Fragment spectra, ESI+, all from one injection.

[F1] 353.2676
strong (>30%): 67.0542 [C5H7+] 81.0697 [C6H9+] 93.0697 [C7H9+] 95.0854 [C7H11+] 107.0854 [C8H11+] 109.1010 [C8H13+] 121.1009 123.1165 [C9H15+] 135.1165 [C10H15+] 261.2208 [C18H29O+ (C3H8O3 lost)] 283.1882 294.2056 353.2687 [precursor]
medium (5-30%): 69.0698 [C5H9+] 79.0541 [C6H7+] 83.0853 [C6H11+] 105.0697 [C8H9+] 119.0853 [C9H11+] 133.1010 [C10H13+] 147.1165 [C11H15+] 149.1322 [C11H17+] 156.1017 161.1321 [C12H17+ (C9H20O4 lost)] 163.1479 [C12H19+ (C9H18O4 lost)] 168.1016 173.1321 [C13H17+ (C8H20O4 lost)] 243.2101 [C18H27+ (C3H10O4 lost)] 250.1798
Interpretation: Lipid MG 18:3 (C21H36O4, [M+H]+); chains and positions are not fixed. Estimated probability 0.91. Retention 314 s.

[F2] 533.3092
strong (>30%): 67.0542 [C5H7+] 85.0646 [C5H9O+] 95.0489 [C6H7O+] 113.0594 [C6H9O2+] 251.1789 [C19H23+] 269.1894 [C19H25O+] 281.2257 [C21H29+] 411.2881 [C27H39O3+ (C3H6O5 lost)] 457.2573 [C27H37O6+ (C3H8O2 lost)] 515.2993 [C30H43O7+ (H2O lost)] 533.3104 [precursor]
medium (5-30%): 95.0853 [C7H11+] 121.1009 133.1009 [C10H13+] 145.1008 [C11H13+] 147.1164 [C11H15+] 151.1114 [C10H15O+] 157.1009 [C12H13+] 159.1164 [C12H15+] 171.1163 [C13H15+] 173.1321 [C13H17+] 185.1320 [C14H17+] 211.1476 [C16H19+] 287.1999 [C19H27O2+] 299.2361 [C21H31O+] 393.2776 [C27H37O2+ (C3H8O6 lost)] 429.2988 [C27H41O4+ (C3H4O4 lost)] 516.3025
Interpretation: The ion is C30H45O8+. Estimated probability 0.98. Retention 315 s.

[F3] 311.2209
strong (>30%): 71.0854 [C5H11+] 95.0853 [C7H11+] 99.0802 [C6H11O+] 109.1010 [C8H13+] 139.1115 [C9H15O+ (C9H16O3 lost)] 151.1114 [C10H15O+ (C8H16O3 lost)] 275.2000 [C18H27O2+ (2 H2O lost)] 293.2109 [C18H29O3+ (H2O lost)]
medium (5-30%): 67.0542 [C5H7+] 81.0697 [C6H9+] 83.0854 [C6H11+] 93.0697 [C7H9+] 97.1011 [C7H13+] 107.0853 [C8H11+] 111.0801 [C7H11O+] 119.0852 [C9H11+ (C9H20O4 lost)] 121.1009 125.0959 [C8H13O+ (C10H18O3 lost)] 133.1009 [C10H13+ (C8H18O4 lost)] 135.1167 [C10H15+ (C8H16O4 lost)] 137.0959 [C9H13O+ (C9H18O3 lost)] 141.0907 [C8H13O2+ (C10H18O2 lost)] 155.1063 [C9H15O2+ (C9H16O2 lost)] 159.1165 [C12H15+ (C6H16O4 lost)] 161.0956 [C11H13O+ (C7H18O3 lost)] 177.1271 [C12H17O+ (C6H14O3 lost)] 231.9849 257.1895 [C18H25O+ (3 H2O lost)]
Interpretation: The ion is C18H31O4+. Estimated probability 1.00. Retention 299 s.

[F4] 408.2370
strong (>30%): 74.0599 [C3H8NO+] 120.0653 [C4H10NO3+] 289.1791 [C18H25O3+ (C4H9NO3 lost)]
medium (5-30%): 56.0497 [C3H6N+] 102.0548 [C4H8NO2+] 243.1375 [C16H19O2+ (C6H15NO4 lost)] 261.1479 [C16H21O3+ (C6H13NO3 lost)] 271.1687 [C18H23O2+ (C4H11NO4 lost)] 290.1825 408.2362 [precursor]
weak (<5%): 390.2261 [C22H32NO5+ (H2O lost)]
Interpretation: Ion C22H34NO6+, likely [M+H]+ of C22H33NO6; structure open. Estimated probability 0.94. Retention 305 s.

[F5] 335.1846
strong (>30%): 121.1009 123.0438 [C7H7O2+] 163.1114 [C11H15O+ (C8H12O4 lost)] 195.1376 [C12H19O2+ (C7H8O3 lost)] 267.1374 [C18H19O2+ (CH8O3 lost)] 285.1478 [C18H21O3+ (CH6O2 lost)] 317.1740 [C19H25O4+ (H2O lost)] 335.1842 [precursor]
medium (5-30%): 95.0489 [C6H7O+] 119.0853 [C9H11+] 133.1009 [C10H13+] 135.1165 [C10H15+] 141.0544 [C7H9O3+ (C12H18O2 lost)] 145.1009 [C11H13+ (C8H14O5 lost)] 161.0957 [C11H13O+ (C8H14O4 lost)] 175.1114 [C12H15O+ (C7H12O4 lost)] 193.1220 [C12H17O2+ (C7H10O3 lost)] 197.1320 [C15H17+ (C4H10O5 lost)] 207.1376 [C13H19O2+ (C6H8O3 lost)] 221.1324 [C17H17+ (C2H10O5 lost)] 223.1111 [C16H15O+ (C3H12O4 lost)] 225.1269 [C16H17O+ (C3H10O4 lost)] 239.1425 [C17H19O+ (C2H8O4 lost)] 243.1376 [C16H19O2+ (C3H8O3 lost)] 249.1269 [C18H17O+ (CH10O4 lost)] 257.1530 [C17H21O2+ (C2H6O3 lost)] 299.1635 [C19H23O3+ (2 H2O lost)] 303.1583 [C18H23O4+ (CH4O lost)]
Interpretation: The ion is C19H27O5+. Estimated probability 1.00. Retention 311 s.

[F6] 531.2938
strong (>30%): 67.0542 [C5H7+] 85.0646 [C5H9O+] 95.0490 [C6H7O+] 113.0594 [C6H9O2+] 121.0646 [C8H9O+] 123.0802 [C8H11O+] 267.1738 [C19H23O+] 297.2205 [C21H29O+] 409.2725 [C27H37O3+ (C3H6O5 lost)] 455.2416 [C27H35O6+ (C3H8O2 lost)] 513.2836 [C30H41O7+ (H2O lost)] 531.2935 [precursor]
medium (5-30%): 55.0181 [C3H3O+] 97.0646 [C6H9O+] 105.0697 [C8H9+] 109.0646 [C7H9O+] 145.1009 [C11H13+] 157.1008 [C12H13+] 161.0956 [C11H13O+] 171.1162 [C13H15+] 173.1322 [C13H17+] 241.1583 [C17H21O+] 249.1633 [C19H21+] 279.2103 [C21H27+] 285.1843 [C19H25O2+] 299.1743 351.2309 [C24H31O2+ (C6H12O6 lost)] 391.2618 [C27H35O2+ (C3H8O6 lost)]
Interpretation: The ion is C30H43O8+. Estimated probability 0.98. Retention 303 s.

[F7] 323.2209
strong (>30%): 71.0855 [C5H11+] 99.0803 [C6H11O+] 109.0646 [C7H9O+] 135.1166 [C10H15+ (C9H16O4 lost)] 137.0595 [C8H9O2+ (C11H22O2 lost)]
medium (5-30%): 62.0602 67.0542 [C5H7+] 79.0541 [C6H7+] 81.0697 [C6H9+] 93.0697 [C7H9+] 95.0853 [C7H11+] 107.0854 [C8H11+] 111.0438 [C6H7O2+] 131.0853 [C10H11+ (C9H20O4 lost)] 133.1010 [C10H13+ (C9H18O4 lost)] 139.1116 [C9H15O+ (C10H16O3 lost)] 156.1016 157.1009 [C12H13+ (C7H18O4 lost)] 163.1114 [C11H15O+ (C8H16O3 lost)] 175.1115 [C12H15O+ (C7H16O3 lost)] 177.0907 [C11H13O2+ (C8H18O2 lost)] 214.1305 240.9662 273.1846 [C18H25O2+ (CH6O2 lost)] 278.1862 287.1750 291.1949 [C18H27O3+ (CH4O lost)] 305.1834
Interpretation: The ion is C19H31O4+. Estimated probability 0.99. Retention 311 s.

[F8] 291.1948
strong (>30%): 81.0697 [C6H9+] 119.0852 [C9H11+ (C9H16O3 lost)] 145.1008 [C11H13+ (C7H14O3 lost)] 147.0800 [C10H11O+ (C8H16O2 lost)] 273.1841 [C18H25O2+ (H2O lost)] 291.1946 [precursor]
medium (5-30%): 55.0544 [C4H7+] 67.0542 [C5H7+] 79.0540 [C6H7+] 83.0853 [C6H11+] 91.0540 [C7H7+] 93.0696 [C7H9+ (C11H18O3 lost)] 95.0852 [C7H11+ (C11H16O3 lost)] 97.1009 [C7H13+ (C11H14O3 lost)] 105.0696 [C8H9+ (C10H18O3 lost)] 107.0852 [C8H11+ (C10H16O3 lost)] 117.0695 [C9H9+ (C9H18O3 lost)] 121.0645 [C8H9O+ (C10H18O2 lost)] 121.1009 125.0958 [C8H13O+ (C10H14O2 lost)] 131.0852 [C10H11+ (C8H16O3 lost)] 135.0801 [C9H11O+ (C9H16O2 lost)] 143.0851 [C11H11+ (C7H16O3 lost)] 157.1007 [C12H13+ (C6H14O3 lost)] 159.1163 [C12H15+ (C6H12O3 lost)] 161.0956 [C11H13O+ (C7H14O2 lost)] 189.1116 249.1478
Interpretation: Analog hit: FA 18:2;O3 | [M+H-2H2O]+ | delta -2.0157 | -H2. 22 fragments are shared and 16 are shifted. That gives C18H27O3+. Treat the relationship as a lead only. Retention 305 s.

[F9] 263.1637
strong (>30%): 81.0698 [C6H9+ (C10H14O3 lost)] 93.0698 [C7H9+ (C9H14O3 lost)] 95.0854 [C7H11+ (C9H12O3 lost)] 105.0698 [C8H9+ (C8H14O3 lost)] 107.0854 [C8H11+ (C8H12O3 lost)] 109.1010 [C8H13+ (C8H10O3 lost)] 119.0853 [C9H11+ (C7H12O3 lost)] 121.1010 133.1010 [C10H13+ (C6H10O3 lost)] 137.0959 [C9H13O+ (C7H10O2 lost)] 147.0802 [C10H11O+ (C6H12O2 lost)] 147.1166 [C11H15+ (C5H8O3 lost)] 157.1009 [C12H13+ (C4H10O3 lost)] 161.1322 [C12H17+ (C4H6O3 lost)] 165.0907 [C10H13O2+ (C6H10O lost)] 175.1115 [C12H15O+ (C4H8O2 lost)] 175.1477 [C13H19+ (C3H4O3 lost)] 185.1322 [C14H17+ (C2H6O3 lost)] 189.1636 [C14H21+ (C2H2O3 lost)] 199.1479 [C15H19+ (CH2O2 + H2O lost)] 203.1428 [C14H19O+ (C2H4O2 lost)] 217.1582 [C15H21O+ (CH2O2 lost)] 245.1532 [C16H21O2+ (H2O lost)] 263.1633 [precursor]
medium (5-30%): 69.0699 [C5H9+ (C11H14O3 lost)] 124.0391 143.0852 [C11H11+ (C5H12O3 lost)] 161.0958 [C11H13O+ (C5H10O2 lost)]
Interpretation: The ion is C16H23O3+. Estimated probability 1.00. Retention 309 s.

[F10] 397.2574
strong (>30%): 81.0698 [C6H9+] 93.0697 [C7H9+] 95.0853 [C7H11+] 105.0696 [C8H9+] 107.0853 [C8H11+] 109.1010 [C8H13+] 119.0853 [C9H11+] 121.1007 133.1009 [C10H13+] 135.1166 [C10H15+] 145.1008 [C11H13+] 147.1166 [C11H15+] 159.1165 [C12H15+] 161.1321 [C12H17+] 170.0444 173.1321 [C13H17+] 175.1478 [C13H19+] 185.1322 [C14H17+] 187.1478 [C14H19+] 188.0550 203.1427 [C14H19O+ (C8H18O5 lost)] 210.1121 221.1531 [C14H21O2+ (C8H16O4 lost)] 229.1943 [C17H25+ (C5H12O6 lost)] 287.1996 [C19H27O2+ (C3H10O4 lost)] 361.2365 [C22H33O4+ (2 H2O lost)] 370.2369 379.2508
Interpretation: The ion is C22H37O6+. Estimated probability 0.95. Retention 305 s.

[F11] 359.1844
strong (>30%): 123.0438 [C7H7O2+] 145.1009 [C11H13+] 162.1272 272.0800 313.1791 [C20H25O3+ (CH2O2 lost)] 341.1738 [C21H25O4+ (H2O lost)] 359.1842 [precursor]
medium (5-30%): 81.0697 [C6H9+] 85.0282 [C4H5O2+] 87.0439 [C4H7O2+] 93.0697 [C7H9+] 95.0853 [C7H11+] 107.0853 [C8H11+] 109.1010 [C8H13+] 119.0853 [C9H11+] 121.1009 125.0958 [C8H13O+] 157.1008 [C12H13+] 159.1164 [C12H15+] 173.1320 [C13H17+ (C8H10O5 lost)] 187.1477 [C14H19+ (C7H8O5 lost)] 201.1269 [C14H17O+ (C7H10O4 lost)] 227.1422 [C16H19O+ (C5H8O4 lost)] 229.1580 [C16H21O+ (C5H6O4 lost)] 295.0959 295.1685 [C20H23O2+ (CH2O2 + H2O lost)] 323.1639 [C21H23O3+ (2 H2O lost)] 342.0422
Interpretation: The ion is C21H27O5+. Estimated probability 0.98. Retention 302 s.
Ranked candidates for C21H26O5 [M+H]+: 0.06 CC(C=O)=CCCC(C)=CCCC(=CCc1cc(O)ccc1O)C(=O)O | 0.04 CC(C=O)=CCCC(C)C1=CCC2(C)OC3=C(CC12)C(=O)C(=O)CC3O (in silico) | 0.90 none of these

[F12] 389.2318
strong (>30%): 81.0697 [C6H9+] 107.0853 [C8H11+] 109.1010 [C8H13+] 119.0853 [C9H11+] 123.0438 [C7H7O2+] 133.1009 [C10H13+] 147.1165 [C11H15+] 189.1634 [C14H21+] 249.1844 [C16H25O2+ (C7H8O3 lost)] 329.1714 389.2323 [precursor]
medium (5-30%): 93.0697 [C7H9+] 95.0489 [C6H7O+] 95.0853 [C7H11+] 105.0697 [C8H9+] 121.1009 141.0543 [C7H9O3+] 145.1008 [C11H13+] 223.1115 237.1272 241.1218 [C16H17O2+ (C7H16O3 lost)] 250.1876 255.1376 [C17H19O2+ (C6H14O3 lost)] 293.1891 [C21H25O+ (C2H8O4 lost)] 311.1996 [C21H27O2+ (C2H6O3 lost)] 329.2104 [C21H29O3+ (C2H4O2 lost)] 353.2104 [C23H29O3+ (2 H2O lost)] 371.2209 [C23H31O4+ (H2O lost)]
Interpretation: The ion is C23H33O5+. Estimated probability 0.99. Retention 307 s.

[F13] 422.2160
strong (>30%): 120.0653 [C4H10NO3+]
medium (5-30%): 56.0496 [C3H6N+] 74.0599 [C3H8NO+] 102.0547 [C4H8NO2+] 123.0550 243.1374 [C16H19O2+ (C6H13NO5 lost)] 261.1478 [C16H21O3+ (C6H11NO4 lost)] 303.1579 [C18H23O4+ (C4H9NO3 lost)] 368.1846 [C22H26NO4+ (3 H2O lost)] 386.1951 [C22H28NO5+ (2 H2O lost)] 404.2056 [C22H30NO6+ (H2O lost)] 422.2164 [precursor]
weak (<5%): 97.0282 [C5H5O2+] 316.1897 358.2000
Interpretation: Ion C22H32NO7+, likely [M+H]+ of C22H31NO7; structure open. Class: Carboxylic acids and derivatives. Estimated probability 0.89. Retention 303 s.

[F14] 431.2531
strong (>30%): 161.1321 [C12H17+] 214.1070 [C10H16NO4+] 253.1946 [C19H25+ (C5H10N2O5 lost)] 271.2052 [C19H27O+ (C5H8N2O4 lost)] 399.1765 412.2856 413.3012
medium (5-30%): 95.0853 [C7H11+] 105.0697 [C8H9+] 107.0854 [C8H11+] 109.1010 [C8H13+] 121.1009 147.1164 [C11H15+] 157.1008 [C12H13+] 159.1166 [C12H15+] 164.0702 [C9H10NO2+] 170.1172 [C9H16NO2+] 182.1171 [C10H16NO2+] 190.0860 [C11H12NO2+] 208.0967 [C11H14NO3+] 215.1104 225.1632 [C17H21+] 272.2090 282.1843 [C19H24NO+ (C5H11NO4 lost)] 324.1952 [C21H26NO2+ (C3H9NO3 lost)] 352.1902 [C22H26NO3+ (C2H9NO2 lost)] 394.2756 414.2279 [C24H32NO5+ (NH3 lost)]
Interpretation: The ion is C24H35N2O5+. Estimated probability 0.93. Retention 314 s.

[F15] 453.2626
strong (>30%): 109.1010 [C8H13+] 155.1064 [C9H15O2+] 223.1113 [C16H15O+] 281.1531 [C19H21O2+ (C9H16O3 lost)] 299.1636 [C19H23O3+ (C9H14O2 lost)] 435.2518 [C28H35O4+ (H2O lost)] 453.2619 [precursor]
medium (5-30%): 69.0698 [C5H9+] 81.0698 [C6H9+] 83.0854 [C6H11+] 95.0854 [C7H11+] 97.0647 [C6H9O+] 99.0803 [C6H11O+] 107.0854 [C8H11+] 111.0803 [C7H11O+] 121.1009 123.1166 [C9H15+] 137.0960 [C9H13O+] 189.0907 [C12H13O2+] 211.1116 [C15H15O+] 263.1426 [C19H19O+ (C9H18O4 lost)] 279.1376 [C19H19O2+ (C9H18O3 lost)] 282.1577 300.1672 352.2021 [C23H28O3+•] 407.2573 [C27H35O3+ (CH2O2 lost)] 409.2359 [C26H33O4+ (C2H4O lost)] 417.2410 [C28H33O3+ (2 H2O lost)]
Interpretation: The ion is C28H37O5+. Estimated probability 0.99. Retention 311 s.

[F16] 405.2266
strong (>30%): 120.0669 145.1009 [C11H13+] 187.1478 [C14H19+] 271.1323 [C17H19O3+ (C6H14O3 lost)] 327.1946 [C21H27O3+ (C2H6O3 lost)]
medium (5-30%): 74.0612 95.0504 102.0563 107.0869 109.1026 123.0454 141.0543 [C7H9O3+] 147.1164 [C11H15+] 157.1010 [C12H13+] 159.1164 [C12H15+] 185.1321 [C14H17+] 199.1479 [C15H19+] 225.1272 [C16H17O+ (C7H16O5 lost)] 243.1377 [C16H19O2+ (C7H14O4 lost)] 245.1526 [C16H21O2+ (C7H12O4 lost)] 253.1219 259.1315 [C16H19O3+ (C7H14O3 lost)] 287.1633 [C18H23O3+ (C5H10O3 lost)] 291.1733 [C21H23O+ (C2H10O5 lost)] 309.1844 [C21H25O2+ (C2H8O4 lost)] 328.1976 345.2049 [C21H29O4+ (C2H4O2 lost)] 388.2106
Interpretation: Ion C23H33O6+, likely [M+H]+ of C23H32O6; structure open. Estimated probability 0.94. Retention 307 s.
Ranked candidates for C23H32O6 [M+H]+: 0.14 CC(=O)OC1CC(=O)C2(C)C3CC4=C(OC(C)CC4=O)OC3(C)CCC2C1(C)C | 0.86 none of these

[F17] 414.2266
strong (>30%): 58.0653 [C3H8N+] 105.0697 [C8H9+] 121.0646 [C8H9O+] 161.1321 [C12H17+] 162.0546 [C9H8NO2+] 164.0702 [C9H10NO2+] 188.0550 [C7H10NO5+] 190.0859 [C11H12NO2+] 208.0965 [C11H14NO3+] 282.1845 [C19H24NO+ (C5H8O4 lost)] 296.2001 [C20H26NO+ (C4H6O4 lost)] 324.1949 [C21H26NO2+ (C3H6O3 lost)] 414.2266 [precursor]
medium (5-30%): 84.0442 [C4H6NO+] 102.0548 [C4H8NO2+] 136.0755 [C8H10NO+] 148.0753 [C9H10NO+] 152.0339 [C7H6NO3+] 170.0444 [C7H8NO4+] 180.0651 [C9H10NO3+] 182.0808 [C9H12NO3+] 224.0910 [C11H14NO4+ (C13H18O lost)] 225.1632 [C17H21+ (C7H11NO5 lost)] 226.1069 [C11H16NO4+ (C13H16O lost)] 312.1695 325.1990 352.1898 [C22H26NO3+ (C2H6O2 lost)] 396.2169 [C24H30NO4+ (H2O lost)]
Interpretation: The ion is C24H32NO5+. Estimated probability 0.99. Retention 312 s.

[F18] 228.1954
strong (>30%): 67.0542 [C5H7+ (C8H19NO2 lost)] 81.0697 [C6H9+ (C7H17NO2 lost)] 83.0854 [C6H11+ (C7H15NO2 lost)] 95.0853 [C7H11+ (C6H15NO2 lost)] 97.1010 [C7H13+ (C6H13NO2 lost)] 109.1010 [C8H13+ (C5H13NO2 lost)] 175.1478 [C13H19+ (2 H2O + NH3 lost)] 193.1584 [C13H21O+ (H2O + NH3 lost)]
medium (5-30%): 55.0544 [C4H7+ (C9H19NO2 lost)] 69.0698 [C5H9+ (C8H17NO2 lost)] 85.0646 [C5H9O+ (C8H17NO lost)] 93.0697 [C7H9+ (C6H17NO2 lost)] 97.0647 [C6H9O+ (C7H17NO lost)] 107.0852 [C8H11+ (C5H15NO2 lost)] 111.0802 [C7H11O+ (C6H15NO lost)] 119.0853 [C9H11+ (C4H15NO2 lost)] 121.1010 123.1165 [C9H15+ (C4H11NO2 lost)] 133.1009 [C10H13+ (C3H13NO2 lost)] 135.1166 [C10H15+ (C3H11NO2 lost)] 137.0958 147.1165 [C11H15+ (C2H11NO2 lost)] 149.1321 [C11H17+ (C2H9NO2 lost)] 151.1478 [C11H19+ (C2H7NO2 lost)] 154.0493 159.1165 211.1697 [C13H23O2+ (NH3 lost)] 228.1967 [precursor]
Interpretation: The ion is C13H26NO2+. Estimated probability 1.00. Retention 302 s.

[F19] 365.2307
strong (>30%): 69.0698 [C5H9+] 81.0697 [C6H9+] 93.0697 [C7H9+] 95.0853 [C7H11+] 107.0853 [C8H11+] 109.1010 [C8H13+] 119.0853 [C9H11+] 121.1009 133.1009 [C10H13+] 145.1010 [C11H13+] 147.1165 [C11H15+] 159.1164 [C12H15+] 187.1479 [C14H19+ (C7H14O5 lost)] 198.1123 201.1634 [C15H21+ (C6H12O5 lost)] 311.1997 [C21H27O2+ (3 H2O lost)] 323.1960 329.2101 [C21H29O3+ (2 H2O lost)] 333.1801 347.2215 [C21H31O4+ (H2O lost)] 365.2299 [precursor]
medium (5-30%): 83.0854 [C6H11+] 105.0697 [C8H9+] 161.0958 [C11H13O+] 168.1017 189.1639 [C14H21+ (C7H12O5 lost)] 330.2076 348.2185
Interpretation: The ion is C21H33O5+. Class: Prenol lipids. Estimated probability 1.00. Retention 301 s.

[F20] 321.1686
strong (>30%): 213.1268 [C15H17O+ (C3H8O4 lost)] 231.1374 [C15H19O2+ (C3H6O3 lost)]
medium (5-30%): 73.0283 [C3H5O2+] 145.0644 [C10H9O+ (C8H16O4 lost)] 175.0749 [C11H11O2+ (C7H14O3 lost)] 214.1302 321.1700 [precursor]
weak (<5%): 147.0800 154.0860 185.1321 [C14H17+ (C4H8O5 lost)] 203.1425 [C14H19O+ (C4H6O4 lost)] 232.1407
Interpretation: Ion C18H25O5+, likely [M+H]+ of C18H24O5; structure open. Estimated probability 0.93. Retention 306 s.

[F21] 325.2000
strong (>30%): 62.0602 81.0697 [C6H9+] 82.0650 95.0854 [C7H11+] 108.0807 109.0646 [C7H9O+] 112.0755 156.1017 157.1049 289.1798 [C18H25O3+ (2 H2O lost)] 307.1934
medium (5-30%): 67.0542 [C5H7+] 69.0699 [C5H9+] 83.0854 [C6H11+] 93.0698 [C7H9+] 94.0650 97.0646 [C6H9O+] 97.1010 [C7H13+] 107.0854 [C8H11+] 119.0854 [C9H11+] 121.1009 125.0958 [C8H13O+] 133.1010 [C10H13+ (C8H16O5 lost)] 135.0802 [C9H11O+ (C9H18O4 lost)] 159.1164 [C12H15+ (C6H14O5 lost)] 187.1117 271.1686 [C18H23O2+ (3 H2O lost)] 288.1777
Interpretation: The ion is C18H29O5+. Estimated probability 1.00. Retention 307 s.

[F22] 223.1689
strong (>30%): 81.0697 [C6H9+ (C8H14O2 lost)] 95.0853 [C7H11+ (C7H12O2 lost)] 109.1010 [C8H13+ (C6H10O2 lost)]
medium (5-30%): 67.0542 [C5H7+ (C9H16O2 lost)] 79.0540 [C6H7+ (C8H16O2 lost)] 93.0697 [C7H9+ (C7H14O2 lost)] 95.0490 [C6H7O+ (C8H16O lost)] 107.0853 [C8H11+ (C6H12O2 lost)] 111.0438 [C6H7O2+ (C8H16 lost)] 113.9634 121.1009 131.0853 135.0802 [C9H11O+ (C5H12O lost)] 141.9584 145.1009 [C11H13+ (C3H10O2 lost)] 149.0229 149.0594 149.0959 [C10H13O+ (C4H10O lost)] 159.9688 163.1113 [C11H15O+ (C3H8O lost)] 163.1476 [C12H19+ (C2H4O2 lost)] 181.0855 182.9846 183.1013 187.1477 [C14H19+ (2 H2O lost)] 205.0852 205.1580 [C14H21O+ (H2O lost)] 223.1674 [precursor]
Interpretation: The ion is C14H23O2+. Estimated probability 1.00. Retention 305 s.

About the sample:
Sample origin: Alternaria
Acquired on: Q Exactive
Preparation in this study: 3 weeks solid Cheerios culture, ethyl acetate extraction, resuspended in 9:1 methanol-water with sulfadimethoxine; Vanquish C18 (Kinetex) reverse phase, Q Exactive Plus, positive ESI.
Extract: ethyl acetate
Material: fungal culture extract
Time: 3 weeks
Method: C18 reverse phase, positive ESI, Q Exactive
Study: Chemical and Genetic Fungal Diversity
Accession: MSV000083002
